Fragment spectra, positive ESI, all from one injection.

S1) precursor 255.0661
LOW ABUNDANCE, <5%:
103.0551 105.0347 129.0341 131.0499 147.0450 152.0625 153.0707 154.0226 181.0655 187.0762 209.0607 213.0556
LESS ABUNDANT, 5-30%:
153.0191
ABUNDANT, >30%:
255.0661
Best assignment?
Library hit: Chrysin; C15H10O4; [M+H]+; O=c1cc(-c2ccccc2)oc2cc(O)cc(O)c12. The spectrum does not separate it from 7,4'-Dihydroxyflavone (O=c1cc(-c2ccc(O)cc2)oc2cc(O)ccc12). Observed at 5.7 min.
Peaks: 103.0551 = C8H7+; 105.0347 = C7H5O+; 129.0341 = C9H5O+; 147.0450 = C9H7O2+; 153.0191 = C7H5O4+; 153.0707 = C12H9+; 209.0607 = C14H9O2+ loss of CH2O2; 213.0556 = C13H9O3+ loss of C2H2O; 255.0661 = C15H11O4+ precursor

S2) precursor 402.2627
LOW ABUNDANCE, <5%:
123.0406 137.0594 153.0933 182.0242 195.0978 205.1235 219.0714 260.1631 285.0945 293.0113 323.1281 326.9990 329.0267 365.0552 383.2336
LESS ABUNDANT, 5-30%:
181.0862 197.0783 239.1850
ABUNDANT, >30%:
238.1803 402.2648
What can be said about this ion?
Unknown. Observed at 4.8 min.

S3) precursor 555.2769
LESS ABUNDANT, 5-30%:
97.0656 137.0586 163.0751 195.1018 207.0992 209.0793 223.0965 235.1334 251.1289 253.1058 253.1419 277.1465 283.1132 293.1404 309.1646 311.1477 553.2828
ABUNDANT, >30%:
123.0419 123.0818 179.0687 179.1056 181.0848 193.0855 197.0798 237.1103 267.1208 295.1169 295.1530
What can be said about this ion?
Not annotated. Observed at 10.7 min.

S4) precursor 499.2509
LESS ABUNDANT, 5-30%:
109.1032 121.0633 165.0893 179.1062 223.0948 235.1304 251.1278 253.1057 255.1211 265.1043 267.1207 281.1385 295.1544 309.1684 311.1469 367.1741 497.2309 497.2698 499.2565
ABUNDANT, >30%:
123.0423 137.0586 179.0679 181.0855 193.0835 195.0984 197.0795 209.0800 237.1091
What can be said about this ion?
Unknown. Observed at 9.9 min.

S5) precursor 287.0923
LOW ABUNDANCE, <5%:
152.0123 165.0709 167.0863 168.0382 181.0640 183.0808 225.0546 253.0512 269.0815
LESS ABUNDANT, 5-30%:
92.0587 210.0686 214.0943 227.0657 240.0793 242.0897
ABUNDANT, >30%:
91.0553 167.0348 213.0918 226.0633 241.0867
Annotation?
C16H15O5+; most likely C16H14O5 as [M+H]+. No structure assigned. (p = 0.97). Observed at 4.6 min.
Peaks: 91.0553 = C7H7+; 167.0348 = C8H7O4+; 213.0918 = C14H13O2+ loss of C2H2O3; 226.0633 = C14H10O3+•; 241.0867 = C15H13O3+ loss of CH2O2; 253.0512 = C15H9O4+ loss of CH6O; 269.0815 = C16H13O4+ loss of H2O

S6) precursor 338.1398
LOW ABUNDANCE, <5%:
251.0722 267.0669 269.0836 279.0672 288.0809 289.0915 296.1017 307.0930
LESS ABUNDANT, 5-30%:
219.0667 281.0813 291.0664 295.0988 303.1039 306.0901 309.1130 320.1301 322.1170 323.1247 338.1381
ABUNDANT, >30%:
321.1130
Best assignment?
Composition C20H20NO4+; not identified further. (p = 0.94). Observed at 5.0 min.
Peaks: 219.0667 = C12H11O4+; 269.0836 = C16H13O4+ loss of C4H7N; 281.0813 = C17H13O4+ loss of C3H7N; 295.0988 = C18H15O4+ loss of C2H5N; 303.1039 = C20H15O3+ loss of H2O + NH3; 306.0901 = C19H14O4+•; 309.1130 = C19H17O4+ loss of CH3N; 320.1301 = C20H18NO3+ loss of H2O; 321.1130 = C20H17O4+ loss of NH3; 338.1381 = C20H20NO4+ precursor

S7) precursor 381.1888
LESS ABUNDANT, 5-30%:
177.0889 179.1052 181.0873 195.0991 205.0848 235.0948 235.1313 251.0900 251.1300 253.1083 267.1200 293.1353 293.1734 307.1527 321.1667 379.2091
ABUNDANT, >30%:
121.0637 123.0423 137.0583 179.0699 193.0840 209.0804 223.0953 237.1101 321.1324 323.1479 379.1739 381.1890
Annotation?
C18H30NaO7+; most likely C18H30O7 as [M+Na]+. No structure assigned. (p = 0.93). Observed at 13.1 min.
Peaks: 121.0637 = C6H10NaO+; 123.0423 = C5H8NaO2+; 137.0583 = C6H10NaO2+; 177.0889 = C9H14NaO2+; 179.0699 = C8H12NaO3+; 179.1052 = C9H16NaO2+; 181.0873 = C10H13O3+; 193.0840 = C9H14NaO3+; 205.0848 = C10H14NaO3+; 209.0804 = C9H14NaO4+; 223.0953 = C10H16NaO4+; 235.0948 = C11H16NaO4+; 235.1313 = C12H20NaO3+; 237.1101 = C11H18NaO4+; 251.0900 = C11H16NaO5+; 251.1300 = C14H19O4+; 253.1083 = C13H17O5+; 293.1734 = C15H26NaO4+ loss of C3H4O3; 307.1527 = C15H24NaO5+ loss of C3H6O2; 321.1324 = C15H22NaO6+ loss of C3H8O; 323.1479 = C15H24NaO6+ loss of C3H6O; 381.1890 = C18H30NaO7+ precursor

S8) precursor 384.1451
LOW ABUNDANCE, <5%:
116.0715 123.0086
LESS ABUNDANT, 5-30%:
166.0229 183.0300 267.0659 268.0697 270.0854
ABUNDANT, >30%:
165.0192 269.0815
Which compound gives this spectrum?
Composition C21H22NO6+; not identified further. (p = 0.91). Observed at 4.5 min.
Peaks: 116.0715 = C5H10NO2+; 165.0192 = C8H5O4+; 183.0300 = C8H7O5+; 267.0659 = C16H11O4+; 269.0815 = C16H13O4+

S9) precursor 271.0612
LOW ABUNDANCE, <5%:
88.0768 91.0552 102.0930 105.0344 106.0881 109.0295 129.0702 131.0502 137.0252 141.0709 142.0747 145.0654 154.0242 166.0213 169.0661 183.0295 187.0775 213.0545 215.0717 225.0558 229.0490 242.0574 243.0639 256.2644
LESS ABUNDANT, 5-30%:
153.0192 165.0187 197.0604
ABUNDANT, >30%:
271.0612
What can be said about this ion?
Composition C15H11O5+; not identified further. Likely class: Flavonoids. (p = 1.00). Observed at 5.8 min.
Peaks: 91.0552 = C7H7+; 105.0344 = C7H5O+; 109.0295 = C6H5O2+; 131.0502 = C9H7O+; 137.0252 = C7H5O3+; 141.0709 = C11H9+; 153.0192 = C7H5O4+; 165.0187 = C8H5O4+; 169.0661 = C12H9O+; 183.0295 = C8H7O5+ loss of C7H4; 187.0775 = C12H11O2+ loss of C3O3; 197.0604 = C13H9O2+ loss of C2H2O3; 215.0717 = C13H11O3+ loss of C2O2; 225.0558 = C14H9O3+ loss of CH2O2; 242.0574 = C14H10O4+•; 271.0612 = C15H11O5+ precursor

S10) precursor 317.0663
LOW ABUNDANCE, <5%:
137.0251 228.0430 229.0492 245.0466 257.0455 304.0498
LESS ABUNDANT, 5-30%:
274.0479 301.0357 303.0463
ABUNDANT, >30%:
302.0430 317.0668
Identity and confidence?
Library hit: 3-O-methylquercetin; C16H12O7; [M+H]+; COc1c(-c2ccc(O)c(O)c2)oc2cc(O)cc(O)c2c1=O. Ambiguous: Azaleatin (COc1cc(O)cc2oc(-c3ccc(O)c(O)c3)c(O)c(=O)c12) fits too. Observed at 4.7 min.
Peaks: 137.0251 = C7H5O3+; 245.0466 = C13H9O5+ loss of C3H4O2; 257.0455 = C14H9O5+ loss of C2H4O2; 301.0357 = C15H9O7+ loss of CH4; 302.0430 = C15H10O7+•; 317.0668 = C16H13O7+ precursor

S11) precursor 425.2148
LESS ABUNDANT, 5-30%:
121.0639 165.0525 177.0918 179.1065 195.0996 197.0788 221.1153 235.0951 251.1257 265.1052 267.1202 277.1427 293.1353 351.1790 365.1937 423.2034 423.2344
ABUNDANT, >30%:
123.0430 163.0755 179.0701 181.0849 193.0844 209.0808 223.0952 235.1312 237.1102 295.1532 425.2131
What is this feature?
C20H34NaO8+; most likely C20H34O8 as [M+Na]+. No structure assigned. (p = 0.91). Observed at 13.0 min.
Peaks: 121.0639 = C6H10NaO+; 123.0430 = C5H8NaO2+; 163.0755 = C10H11O2+; 165.0525 = C7H10NaO3+; 177.0918 = C11H13O2+; 179.0701 = C8H12NaO3+; 179.1065 = C9H16NaO2+; 181.0849 = C8H14NaO3+; 193.0844 = C9H14NaO3+; 195.0996 = C9H16NaO3+; 197.0788 = C8H14NaO4+; 221.1153 = C11H18NaO3+; 223.0952 = C10H16NaO4+; 235.0951 = C11H16NaO4+; 235.1312 = C12H20NaO3+; 237.1102 = C11H18NaO4+; 251.1257 = C12H20NaO4+; 265.1052 = C12H18NaO5+; 277.1427 = C14H22NaO4+; 295.1532 = C14H24NaO5+; 351.1790 = C17H28NaO6+ loss of C3H6O2; 365.1937 = C18H30NaO6+ loss of C2H4O2; 425.2131 = C20H34NaO8+ precursor

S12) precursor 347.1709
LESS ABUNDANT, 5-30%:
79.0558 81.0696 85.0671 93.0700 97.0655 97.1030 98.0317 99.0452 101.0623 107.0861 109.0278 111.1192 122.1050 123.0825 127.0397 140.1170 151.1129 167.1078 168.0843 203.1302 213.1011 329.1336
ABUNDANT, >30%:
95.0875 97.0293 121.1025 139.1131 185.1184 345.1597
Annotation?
Composition C16H27O8+; not identified further. (p = 0.99). Observed at 4.1 min.
Peaks: 79.0558 = C6H7+; 81.0696 = C6H9+; 93.0700 = C7H9+; 97.0293 = C5H5O2+; 97.0655 = C6H9O+; 99.0452 = C5H7O2+; 107.0861 = C8H11+; 121.1025 = C9H13+; 127.0397 = C6H7O3+; 139.1131 = C9H15O+; 151.1129 = C10H15O+; 167.1078 = C10H15O2+; 185.1184 = C10H17O3+; 203.1302 = C10H19O4+

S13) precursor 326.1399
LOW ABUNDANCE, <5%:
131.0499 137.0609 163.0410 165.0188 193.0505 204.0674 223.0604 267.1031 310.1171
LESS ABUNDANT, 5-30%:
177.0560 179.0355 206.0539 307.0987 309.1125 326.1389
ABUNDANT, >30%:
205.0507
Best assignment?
Composition C19H20NO4+; not identified further. (p = 0.92). Observed at 4.7 min.
Peaks: 177.0560 = C10H9O3+; 179.0355 = C9H7O4+; 205.0507 = C11H9O4+; 309.1125 = C19H17O4+ loss of NH3; 326.1389 = C19H20NO4+ precursor

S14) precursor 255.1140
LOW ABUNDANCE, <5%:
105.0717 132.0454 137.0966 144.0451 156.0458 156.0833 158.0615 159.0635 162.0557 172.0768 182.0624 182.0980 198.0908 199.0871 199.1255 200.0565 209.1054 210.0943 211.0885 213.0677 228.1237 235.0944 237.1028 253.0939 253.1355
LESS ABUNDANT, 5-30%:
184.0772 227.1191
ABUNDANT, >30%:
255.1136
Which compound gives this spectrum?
C15H15N2O2+ fits the precursor and fragments; [M+H]+ of C15H14N2O2. Structure not assigned. Observed at 4.1 min.
Peaks: 132.0454 = C8H6NO+; 144.0451 = C9H6NO+; 156.0458 = C10H6NO+ loss of C5H9NO; 158.0615 = C10H8NO+ loss of C5H7NO; 162.0557 = C9H8NO2+ loss of C6H7N; 172.0768 = C11H10NO+ loss of C4H5NO; 182.0624 = C12H8NO+ loss of C3H7NO; 182.0980 = C13H12N+ loss of C2H3NO2; 184.0772 = C12H10NO+ loss of C3H5NO; 199.0871 = C12H11N2O+ loss of C3H4O; 199.1255 = C13H15N2+ loss of C2O2; 211.0885 = C13H11N2O+ loss of C2H4O; 213.0677 = C12H9N2O2+ loss of C3H6; 227.1191 = C14H15N2O+ loss of CO; 237.1028 = C15H13N2O+ loss of H2O; 255.1136 = C15H15N2O2+ precursor

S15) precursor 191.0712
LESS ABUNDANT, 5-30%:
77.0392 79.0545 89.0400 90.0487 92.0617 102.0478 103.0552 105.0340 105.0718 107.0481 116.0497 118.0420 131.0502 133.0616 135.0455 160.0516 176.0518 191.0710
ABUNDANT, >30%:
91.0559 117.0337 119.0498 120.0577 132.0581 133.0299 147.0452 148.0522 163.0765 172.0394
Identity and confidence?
Composition C11H11O3+; not identified further. (p = 1.00). Observed at 4.3 min.
Peaks: 77.0392 = C6H5+; 79.0545 = C6H7+; 89.0400 = C7H5+; 91.0559 = C7H7+; 102.0478 = C8H6+•; 103.0552 = C8H7+ loss of C3H4O3; 105.0340 = C7H5O+ loss of C4H6O2; 117.0337 = C8H5O+ loss of C3H6O2; 118.0420 = C8H6O+•; 119.0498 = C8H7O+ loss of C3H4O2; 120.0577 = C8H8O+•; 131.0502 = C9H7O+ loss of C2H4O2; 132.0581 = C9H8O+•; 133.0299 = C8H5O2+ loss of C3H6O; 135.0455 = C8H7O2+ loss of C3H4O; 147.0452 = C9H7O2+ loss of C2H4O; 148.0522 = C9H8O2+•; 163.0765 = C10H11O2+ loss of CO; 191.0710 = C11H11O3+ precursor

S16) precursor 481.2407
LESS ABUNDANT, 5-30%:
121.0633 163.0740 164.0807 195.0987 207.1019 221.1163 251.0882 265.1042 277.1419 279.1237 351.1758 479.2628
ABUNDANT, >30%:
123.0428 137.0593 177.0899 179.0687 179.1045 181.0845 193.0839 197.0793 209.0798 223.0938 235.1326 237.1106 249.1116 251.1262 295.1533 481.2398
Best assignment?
No annotation. Observed at 12.7 min.

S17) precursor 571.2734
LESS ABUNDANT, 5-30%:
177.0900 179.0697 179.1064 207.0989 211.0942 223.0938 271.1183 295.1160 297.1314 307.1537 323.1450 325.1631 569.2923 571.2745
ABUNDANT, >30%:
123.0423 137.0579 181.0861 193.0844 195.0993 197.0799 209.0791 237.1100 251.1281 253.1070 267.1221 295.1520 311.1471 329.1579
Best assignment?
Unknown. Observed at 12.2 min.

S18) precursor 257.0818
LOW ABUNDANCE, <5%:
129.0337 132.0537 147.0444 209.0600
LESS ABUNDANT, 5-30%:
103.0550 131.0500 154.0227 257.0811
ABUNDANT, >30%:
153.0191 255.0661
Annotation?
Formula C15H12O4, ion [M+H]+. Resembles Pinocembrin (O=C1CC(c2ccccc2)Oc2cc(O)cc(O)c21) but not peak for peak; possibly an isomer. Observed at 5.7 min.
Peaks: 103.0550 = C8H7+; 131.0500 = C9H7O+; 153.0191 = C7H5O4+; 257.0811 = C15H13O4+ precursor

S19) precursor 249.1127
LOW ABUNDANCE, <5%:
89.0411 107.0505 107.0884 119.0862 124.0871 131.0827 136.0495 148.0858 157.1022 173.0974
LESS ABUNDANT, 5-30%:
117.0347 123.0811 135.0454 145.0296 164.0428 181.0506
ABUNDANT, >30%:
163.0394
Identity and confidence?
Composition C14H17O4+; not identified further. (p = 0.98). Observed at 5.6 min.
Structure candidates for C14H16O4 [M+H]+, most likely first: Prenyl caffeate, CC(C)=CCOC(=O)C=Cc1ccc(O)c(O)c1, p=0.23; 2-methylbut-2-enyl 3-(3,4-dihydroxyphenyl)prop-2-enoate, CC=C(C)COC(=O)C=Cc1ccc(O)c(O)c1, p=0.07; pent-4-enyl (E)-3-(3,4-dihydroxyphenyl)prop-2-enoate, C=CCCCOC(=O)C=Cc1ccc(O)c(O)c1, p=0.05; not listed, p=0.65
Peaks: 107.0505 = C7H7O+; 117.0347 = C8H5O+; 123.0811 = C8H11O+; 135.0454 = C8H7O2+; 145.0296 = C9H5O2+; 163.0394 = C9H7O3+ loss of C5H10O; 181.0506 = C9H9O4+ loss of C5H8

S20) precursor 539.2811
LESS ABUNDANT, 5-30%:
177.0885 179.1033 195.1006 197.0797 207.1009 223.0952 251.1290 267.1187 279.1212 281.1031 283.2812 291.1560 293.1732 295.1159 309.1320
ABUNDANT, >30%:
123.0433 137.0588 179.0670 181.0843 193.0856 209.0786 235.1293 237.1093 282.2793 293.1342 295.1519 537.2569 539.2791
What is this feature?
No annotation. Observed at 12.3 min.

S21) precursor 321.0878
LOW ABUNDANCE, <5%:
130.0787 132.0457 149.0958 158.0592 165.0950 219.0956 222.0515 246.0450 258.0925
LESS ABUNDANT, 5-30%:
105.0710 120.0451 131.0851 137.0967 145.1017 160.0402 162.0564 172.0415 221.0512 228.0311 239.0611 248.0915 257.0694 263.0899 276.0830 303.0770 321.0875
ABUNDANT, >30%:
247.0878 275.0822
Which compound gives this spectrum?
C18H13N2O4+; most likely C18H12N2O4 as [M+H]+. No structure assigned. (p = 0.82). Observed at 4.3 min.
Structure candidates for C18H12N2O4 [M+H]+, most likely first: O=C1Nc2ccccc2C(=O)C1C1C(=O)Nc2ccccc2C1=O (in silico), p=0.11; O=C1Nc2ccccc2C(=O)C1=C1Nc2ccccc2C(=O)C1O (in silico), p=0.03; not listed, p=0.86
Peaks: 120.0451 = C7H6NO+; 132.0457 = C8H6NO+; 160.0402 = C9H6NO2+; 162.0564 = C9H8NO2+; 172.0415 = C10H6NO2+; 247.0878 = C16H11N2O+ loss of C2H2O3; 257.0694 = C14H11NO4+•; 275.0822 = C17H11N2O2+ loss of CH2O2; 303.0770 = C18H11N2O3+ loss of H2O; 321.0875 = C18H13N2O4+ precursor

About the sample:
Source given for the study: food metagenome
MS platform: maXis
Preparation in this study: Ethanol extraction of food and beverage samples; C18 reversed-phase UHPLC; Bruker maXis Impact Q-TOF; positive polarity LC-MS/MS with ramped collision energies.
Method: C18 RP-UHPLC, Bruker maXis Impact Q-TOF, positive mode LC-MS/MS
Extract: ethanol
Material: food and beverage
Dataset: Global Foodomics dataset 3500
